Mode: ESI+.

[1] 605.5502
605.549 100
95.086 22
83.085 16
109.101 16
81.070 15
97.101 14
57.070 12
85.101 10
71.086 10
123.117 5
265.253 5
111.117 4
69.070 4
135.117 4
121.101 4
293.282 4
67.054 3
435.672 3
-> Best ion formula, uncertain: C39H73O4+. Likely class: Glycerolipids. Estimated probability 0.83.
Fragment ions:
- 605.549 = C39H73O4+ (precursor)
- 265.253 = C18H33O+
- 135.117 = C10H15+
- 123.117 = C9H15+
- 121.101 = C9H13+
- 111.117 = C8H15+
- 109.101 = C8H13+
- 97.101 = C7H13+
- 95.086 = C7H11+
- 85.101 = C6H13+
- 83.085 = C6H11+
- 81.070 = C6H9+
- 71.086 = C5H11+
- 69.070 = C5H9+
- 67.054 = C5H7+
- 57.070 = C4H9+

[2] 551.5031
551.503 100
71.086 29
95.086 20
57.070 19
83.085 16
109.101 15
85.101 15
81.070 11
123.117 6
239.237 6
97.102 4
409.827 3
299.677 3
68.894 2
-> Composition C35H67O4+; not identified further. Likely class: Glycerolipids. Estimated probability 1.00.
Fragment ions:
- 551.503 = C35H67O4+ (precursor)
- 239.237 = C16H31O+
- 123.117 = C9H15+
- 109.101 = C8H13+
- 97.102 = C7H13+
- 95.086 = C7H11+
- 85.101 = C6H13+
- 83.085 = C6H11+
- 81.070 = C6H9+
- 71.086 = C5H11+
- 57.070 = C4H9+

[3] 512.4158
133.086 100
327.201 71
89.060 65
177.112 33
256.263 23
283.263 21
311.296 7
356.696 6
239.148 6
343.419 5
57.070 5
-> Composition C26H58NO8+; not identified further. Likely class: Organooxygen compounds. Estimated probability 0.99.
Fragment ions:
- 327.201 = C14H31O8+
- 256.263 = C16H34NO+
- 239.148 = C10H23O6+
- 177.112 = C8H17O4+
- 133.086 = C6H13O3+
- 89.060 = C4H9O2+
- 57.070 = C4H9+

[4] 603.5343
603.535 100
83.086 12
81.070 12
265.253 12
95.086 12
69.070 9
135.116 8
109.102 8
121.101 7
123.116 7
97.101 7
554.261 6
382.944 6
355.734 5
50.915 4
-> Composition C39H71O4+; not identified further. Likely class: Glycerolipids. Estimated probability 1.00.
Fragment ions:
- 603.535 = C39H71O4+ (precursor)
- 265.253 = C18H33O+
- 135.116 = C10H15+
- 123.116 = C9H15+
- 121.101 = C9H13+
- 109.102 = C8H13+
- 97.101 = C7H13+
- 95.086 = C7H11+
- 83.086 = C6H11+
- 81.070 = C6H9+
- 69.070 = C5H9+

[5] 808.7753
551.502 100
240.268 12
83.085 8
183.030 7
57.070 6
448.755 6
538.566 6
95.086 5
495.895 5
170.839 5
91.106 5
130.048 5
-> C51H102NO5+; most likely C51H98O5 as [M+NH4]+. No structure assigned. Likely class: Glycerolipids. Estimated probability 0.92.
Fragment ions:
- 551.502 = C35H67O4+
- 240.268 = C16H34N+
- 95.086 = C7H11+
- 83.085 = C6H11+
- 57.070 = C4H9+

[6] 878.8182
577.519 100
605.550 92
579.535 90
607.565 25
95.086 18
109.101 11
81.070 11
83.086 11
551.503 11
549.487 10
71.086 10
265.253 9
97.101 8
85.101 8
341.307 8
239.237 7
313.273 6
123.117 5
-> [M+NH4]+ of TG 52:1, C55H104O6 (rule-based lipid annotation).
Fragment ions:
- 607.565 = C39H75O4+
- 605.550 = C39H73O4+
- 579.535 = C37H71O4+
- 577.519 = C37H69O4+
- 551.503 = C35H67O4+
- 549.487 = C35H65O4+
- 341.307 = C21H41O3+
- 313.273 = C19H37O3+
- 265.253 = C18H33O+
- 239.237 = C16H31O+
- 123.117 = C9H15+
- 109.101 = C8H13+
- 97.101 = C7H13+
- 95.086 = C7H11+
- 85.101 = C6H13+
- 83.086 = C6H11+
- 81.070 = C6H9+
- 71.086 = C5H11+

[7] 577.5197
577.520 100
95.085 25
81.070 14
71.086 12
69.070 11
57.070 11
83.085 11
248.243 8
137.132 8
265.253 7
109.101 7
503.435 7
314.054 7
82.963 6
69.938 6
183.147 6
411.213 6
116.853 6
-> Composition C37H69O4+; not identified further. Estimated probability 0.99.
Fragment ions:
- 577.520 = C37H69O4+ (precursor)
- 265.253 = C18H33O+
- 137.132 = C10H17+
- 109.101 = C8H13+
- 95.085 = C7H11+
- 83.085 = C6H11+
- 81.070 = C6H9+
- 71.086 = C5H11+
- 69.070 = C5H9+
- 57.070 = C4H9+

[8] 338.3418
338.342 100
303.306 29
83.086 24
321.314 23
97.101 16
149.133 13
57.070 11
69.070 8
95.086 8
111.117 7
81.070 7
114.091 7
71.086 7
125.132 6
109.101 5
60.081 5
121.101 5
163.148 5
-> [M+H]+ of FA 22:1 amide, C22H43NO. Estimated probability 0.97.
Fragment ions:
- 338.342 = C22H44NO+ (precursor)
- 321.314 = C22H41O+ (loss of NH3)
- 303.306 = C22H39+ (loss of H2O + NH3)
- 163.148 = C12H19+
- 149.133 = C11H17+
- 125.132 = C9H17+
- 121.101 = C9H13+
- 114.091 = C6H12NO+
- 111.117 = C8H15+
- 109.101 = C8H13+
- 97.101 = C7H13+
- 95.086 = C7H11+
- 83.086 = C6H11+
- 81.070 = C6H9+
- 71.086 = C5H11+
- 69.070 = C5H9+
- 60.081 = C3H10N+
- 57.070 = C4H9+

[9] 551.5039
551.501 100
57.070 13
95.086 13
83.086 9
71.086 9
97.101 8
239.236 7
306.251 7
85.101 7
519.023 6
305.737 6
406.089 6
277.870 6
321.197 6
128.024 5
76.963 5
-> Composition C35H67O4+; not identified further. Estimated probability 0.97.
Fragment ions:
- 551.501 = C35H67O4+ (precursor)
- 97.101 = C7H13+
- 95.086 = C7H11+
- 85.101 = C6H13+
- 83.086 = C6H11+
- 71.086 = C5H11+
- 57.070 = C4H9+

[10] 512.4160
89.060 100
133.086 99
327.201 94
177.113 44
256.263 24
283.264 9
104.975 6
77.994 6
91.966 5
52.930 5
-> Composition C26H58NO8+; not identified further. Likely class: Organooxygen compounds. Estimated probability 0.99.
Fragment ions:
- 327.201 = C14H31O8+
- 256.263 = C16H34NO+
- 177.113 = C8H17O4+
- 133.086 = C6H13O3+
- 89.060 = C4H9O2+

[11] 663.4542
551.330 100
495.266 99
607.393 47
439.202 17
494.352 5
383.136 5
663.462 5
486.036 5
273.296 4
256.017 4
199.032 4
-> Putatively Tris(2,4-di-tert-butylphenyl)phosphate (C42H63O4P, [M+H]+): CC(C)(C)c1ccc(OP(=O)(Oc2ccc(C(C)(C)C)cc2C(C)(C)C)Oc2ccc(C(C)(C)C)cc2C(C)(C)C)c(C(C)(C)C)c1. Class: Organic acids and derivatives / Organic phosphoric acids and derivatives. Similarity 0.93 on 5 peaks.
Fragment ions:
- 607.393 = C38H56O4P+ (loss of C4H8)
- 551.330 = C34H48O4P+
- 495.266 = C30H40O4P+
- 439.202 = C26H32O4P+

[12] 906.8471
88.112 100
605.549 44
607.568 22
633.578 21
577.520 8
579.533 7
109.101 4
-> Composition C57H112NO6+; not identified further. Likely class: Glycerolipids. Estimated probability 1.00.
Fragment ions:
- 607.568 = C39H75O4+
- 605.549 = C39H73O4+
- 579.533 = C37H71O4+
- 577.520 = C37H69O4+
- 109.101 = C8H13+

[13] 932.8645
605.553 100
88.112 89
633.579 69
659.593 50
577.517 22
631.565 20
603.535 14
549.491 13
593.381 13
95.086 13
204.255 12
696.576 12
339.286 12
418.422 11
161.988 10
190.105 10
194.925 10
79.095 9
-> Composition C59H114NO6+; not identified further. Likely class: Glycerolipids. Estimated probability 1.00.
Fragment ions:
- 633.579 = C41H77O4+
- 631.565 = C41H75O4+
- 605.553 = C39H73O4+
- 603.535 = C39H71O4+
- 577.517 = C37H69O4+
- 95.086 = C7H11+

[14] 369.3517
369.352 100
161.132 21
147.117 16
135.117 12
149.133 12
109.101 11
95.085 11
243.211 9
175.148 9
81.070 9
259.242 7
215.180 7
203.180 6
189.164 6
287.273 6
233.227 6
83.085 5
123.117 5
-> Composition C27H45+; not identified further. Likely class: Steroids and steroid derivatives. Estimated probability 1.00.
Fragment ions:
- 369.352 = C27H45+ (precursor)
- 287.273 = C21H35+ (loss of C6H10)
- 259.242 = C19H31+
- 243.211 = C18H27+
- 233.227 = C17H29+
- 215.180 = C16H23+
- 203.180 = C15H23+
- 189.164 = C14H21+
- 175.148 = C13H19+
- 161.132 = C12H17+
- 149.133 = C11H17+
- 147.117 = C11H15+
- 135.117 = C10H15+
- 123.117 = C9H15+
- 109.101 = C8H13+
- 95.085 = C7H11+
- 83.085 = C6H11+
- 81.070 = C6H9+

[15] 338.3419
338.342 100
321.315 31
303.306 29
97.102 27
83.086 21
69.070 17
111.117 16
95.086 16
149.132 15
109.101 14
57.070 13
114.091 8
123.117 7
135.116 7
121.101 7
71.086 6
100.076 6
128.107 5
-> Composition C22H44NO+; not identified further. Likely class: Fatty Acyls. Estimated probability 1.00.
Fragment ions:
- 338.342 = C22H44NO+ (precursor)
- 321.315 = C22H41O+ (loss of NH3)
- 303.306 = C22H39+ (loss of H2O + NH3)
- 149.132 = C11H17+
- 135.116 = C10H15+
- 128.107 = C7H14NO+
- 123.117 = C9H15+
- 121.101 = C9H13+
- 114.091 = C6H12NO+
- 111.117 = C8H15+
- 109.101 = C8H13+
- 100.076 = C5H10NO+
- 97.102 = C7H13+
- 95.086 = C7H11+
- 83.086 = C6H11+
- 71.086 = C5H11+
- 69.070 = C5H9+
- 57.070 = C4H9+

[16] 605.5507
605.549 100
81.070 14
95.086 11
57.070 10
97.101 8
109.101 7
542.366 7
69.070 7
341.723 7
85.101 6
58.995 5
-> Composition C39H73O4+; not identified further. Likely class: Glycerolipids. Estimated probability 0.99.
Fragment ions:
- 605.549 = C39H73O4+ (precursor)
- 109.101 = C8H13+
- 97.101 = C7H13+
- 95.086 = C7H11+
- 85.101 = C6H13+
- 81.070 = C6H9+
- 69.070 = C5H9+
- 57.070 = C4H9+

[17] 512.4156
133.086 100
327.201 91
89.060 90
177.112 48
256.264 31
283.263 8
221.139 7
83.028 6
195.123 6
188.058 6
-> Composition C26H58NO8+; not identified further. Likely class: Organooxygen compounds. Estimated probability 0.99.
Fragment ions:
- 327.201 = C14H31O8+
- 256.264 = C16H34NO+
- 221.139 = C10H21O5+
- 195.123 = C8H19O5+
- 177.112 = C8H17O4+
- 133.086 = C6H13O3+
- 89.060 = C4H9O2+

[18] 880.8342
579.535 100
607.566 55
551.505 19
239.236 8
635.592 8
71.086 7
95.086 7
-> triacylglycerol; TG 52:0; C55H106O6; [M+NH4]+.
Fragment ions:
- 607.566 = C39H75O4+
- 579.535 = C37H71O4+
- 551.505 = C35H67O4+
- 239.236 = C16H31O+
- 95.086 = C7H11+
- 71.086 = C5H11+

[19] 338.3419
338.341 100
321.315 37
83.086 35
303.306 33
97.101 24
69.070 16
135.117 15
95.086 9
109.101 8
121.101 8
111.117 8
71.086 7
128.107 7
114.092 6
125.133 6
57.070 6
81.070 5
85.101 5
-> C22H44NO+; most likely C22H43NO as [M+H]+. No structure assigned. Likely class: Fatty Acyls. Estimated probability 0.96.
Fragment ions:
- 338.341 = C22H44NO+ (precursor)
- 321.315 = C22H41O+ (loss of NH3)
- 303.306 = C22H39+ (loss of H2O + NH3)
- 135.117 = C10H15+
- 128.107 = C7H14NO+
- 125.133 = C9H17+
- 121.101 = C9H13+
- 114.092 = C6H12NO+
- 111.117 = C8H15+
- 109.101 = C8H13+
- 97.101 = C7H13+
- 95.086 = C7H11+
- 85.101 = C6H13+
- 83.086 = C6H11+
- 81.070 = C6H9+
- 71.086 = C5H11+
- 69.070 = C5H9+
- 57.070 = C4H9+

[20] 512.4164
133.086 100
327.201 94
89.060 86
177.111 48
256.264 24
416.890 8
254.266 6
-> Composition C26H58NO8+; not identified further. Likely class: Organooxygen compounds. Estimated probability 0.99.
Fragment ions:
- 327.201 = C14H31O8+
- 256.264 = C16H34NO+
- 177.111 = C8H17O4+
- 133.086 = C6H13O3+
- 89.060 = C4H9O2+

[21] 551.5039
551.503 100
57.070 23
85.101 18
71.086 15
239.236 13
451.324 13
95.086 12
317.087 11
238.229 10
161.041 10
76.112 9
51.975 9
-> Composition C35H67O4+; not identified further. Likely class: Glycerolipids. Estimated probability 0.97.
Fragment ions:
- 551.503 = C35H67O4+ (precursor)
- 239.236 = C16H31O+
- 95.086 = C7H11+
- 85.101 = C6H13+
- 71.086 = C5H11+
- 57.070 = C4H9+

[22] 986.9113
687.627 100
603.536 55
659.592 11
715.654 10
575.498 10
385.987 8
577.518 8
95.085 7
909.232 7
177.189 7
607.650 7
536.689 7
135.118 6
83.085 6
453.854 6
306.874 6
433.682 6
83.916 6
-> triacylglycerol; TG 60:3; C63H116O6; [M+NH4]+.
Fragment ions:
- 687.627 = C45H83O4+
- 603.536 = C39H71O4+
- 577.518 = C37H69O4+
- 95.085 = C7H11+
- 83.085 = C6H11+

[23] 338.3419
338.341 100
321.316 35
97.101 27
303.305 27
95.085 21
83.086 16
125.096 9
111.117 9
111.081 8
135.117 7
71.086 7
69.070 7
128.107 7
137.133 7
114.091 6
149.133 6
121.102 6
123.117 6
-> C22H44NO+; most likely C22H43NO as [M+H]+. No structure assigned. Likely class: Fatty Acyls. Estimated probability 0.96.
Fragment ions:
- 338.341 = C22H44NO+ (precursor)
- 321.316 = C22H41O+ (loss of NH3)
- 303.305 = C22H39+ (loss of H2O + NH3)
- 149.133 = C11H17+
- 137.133 = C10H17+
- 135.117 = C10H15+
- 128.107 = C7H14NO+
- 125.096 = C8H13O+
- 123.117 = C9H15+
- 121.102 = C9H13+
- 114.091 = C6H12NO+
- 111.117 = C8H15+
- 111.081 = C7H11O+
- 97.101 = C7H13+
- 95.085 = C7H11+
- 83.086 = C6H11+
- 71.086 = C5H11+
- 69.070 = C5H9+

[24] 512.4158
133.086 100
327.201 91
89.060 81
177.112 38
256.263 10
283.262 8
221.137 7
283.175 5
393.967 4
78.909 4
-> C26H58NO8+; most likely C26H54O8 as [M+NH4]+. No structure assigned. Likely class: Organooxygen compounds. Estimated probability 0.95.
Ranked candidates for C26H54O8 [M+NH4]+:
- 30% Dodecylheptaglycol, CCCCCCCCCCCCOCCOCCOCCOCCOCCOCCOCCO
- 5% CCCCCCCCCCC(C)OCCOCCOCCOCCOCCOCCOCCO (in silico)
- 65% something else
Fragment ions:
- 327.201 = C14H31O8+
- 283.175 = C12H27O7+
- 256.263 = C16H34NO+
- 177.112 = C8H17O4+
- 133.086 = C6H13O3+
- 89.060 = C4H9O2+

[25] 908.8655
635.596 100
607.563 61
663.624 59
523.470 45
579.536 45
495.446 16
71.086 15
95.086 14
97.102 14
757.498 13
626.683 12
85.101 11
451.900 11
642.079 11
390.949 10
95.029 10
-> Lipid: TG 54:0 (C57H110O6, [M+NH4]+).
Fragment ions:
- 635.596 = C41H79O4+
- 607.563 = C39H75O4+
- 579.536 = C37H71O4+
- 523.470 = C33H63O4+
- 97.102 = C7H13+
- 95.086 = C7H11+
- 85.101 = C6H13+
- 71.086 = C5H11+

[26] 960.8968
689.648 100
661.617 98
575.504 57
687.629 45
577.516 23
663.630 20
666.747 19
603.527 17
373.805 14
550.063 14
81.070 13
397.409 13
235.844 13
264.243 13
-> Lipid: TG 58:2 (C61H114O6, [M+NH4]+).
Fragment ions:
- 687.629 = C45H83O4+
- 663.630 = C43H83O4+
- 575.504 = C37H67O4+
- 81.070 = C6H9+

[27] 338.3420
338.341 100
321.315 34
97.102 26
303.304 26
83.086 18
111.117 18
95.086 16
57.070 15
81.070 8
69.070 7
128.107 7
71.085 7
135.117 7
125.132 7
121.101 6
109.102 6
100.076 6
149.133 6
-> C22H44NO+; most likely C22H43NO as [M+H]+. No structure assigned. Likely class: Fatty Acyls. Estimated probability 0.96.
Fragment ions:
- 338.341 = C22H44NO+ (precursor)
- 321.315 = C22H41O+ (loss of NH3)
- 303.304 = C22H39+ (loss of H2O + NH3)
- 149.133 = C11H17+
- 135.117 = C10H15+
- 128.107 = C7H14NO+
- 125.132 = C9H17+
- 121.101 = C9H13+
- 111.117 = C8H15+
- 109.102 = C8H13+
- 100.076 = C5H10NO+
- 97.102 = C7H13+
- 95.086 = C7H11+
- 83.086 = C6H11+
- 81.070 = C6H9+
- 71.085 = C5H11+
- 69.070 = C5H9+
- 57.070 = C4H9+

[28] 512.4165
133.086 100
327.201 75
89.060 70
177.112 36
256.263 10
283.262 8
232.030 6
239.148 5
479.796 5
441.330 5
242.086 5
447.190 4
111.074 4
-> C26H58NO8+; most likely C26H54O8 as [M+NH4]+. No structure assigned. Likely class: Organooxygen compounds. Estimated probability 0.94.
Ranked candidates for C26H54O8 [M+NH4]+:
- 30% Dodecylheptaglycol, CCCCCCCCCCCCOCCOCCOCCOCCOCCOCCOCCO
- 5% CCCCCCCCCCC(C)OCCOCCOCCOCCOCCOCCOCCO (in silico)
- 65% something else
Fragment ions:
- 327.201 = C14H31O8+
- 256.263 = C16H34NO+
- 239.148 = C10H23O6+
- 177.112 = C8H17O4+
- 133.086 = C6H13O3+
- 89.060 = C4H9O2+

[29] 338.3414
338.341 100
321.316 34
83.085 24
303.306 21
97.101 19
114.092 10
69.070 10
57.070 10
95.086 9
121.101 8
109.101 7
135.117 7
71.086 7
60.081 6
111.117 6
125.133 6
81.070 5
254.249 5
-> [M+H]+ of FA 22:1 amide, C22H43NO. Estimated probability 0.97.
Fragment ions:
- 338.341 = C22H44NO+ (precursor)
- 321.316 = C22H41O+ (loss of NH3)
- 303.306 = C22H39+ (loss of H2O + NH3)
- 135.117 = C10H15+
- 125.133 = C9H17+
- 121.101 = C9H13+
- 114.092 = C6H12NO+
- 111.117 = C8H15+
- 109.101 = C8H13+
- 97.101 = C7H13+
- 95.086 = C7H11+
- 83.085 = C6H11+
- 81.070 = C6H9+
- 71.086 = C5H11+
- 69.070 = C5H9+
- 60.081 = C3H10N+
- 57.070 = C4H9+

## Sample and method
Sample origin: Homo sapiens
Mass spectrometer: Thermo Q Exactive Orbitrap
Strain: 22Rv1
Material: prostate cancer cells
Genotype: THEM6 knockout 1 (CRISPR)
Extract: butanol-methanol 1:1
This injection: chromatography: Reversed phase; Acquity CSH C18 (100 x 2.1mm, 1.7um); condition: 22rv1_T6_KO1
Study: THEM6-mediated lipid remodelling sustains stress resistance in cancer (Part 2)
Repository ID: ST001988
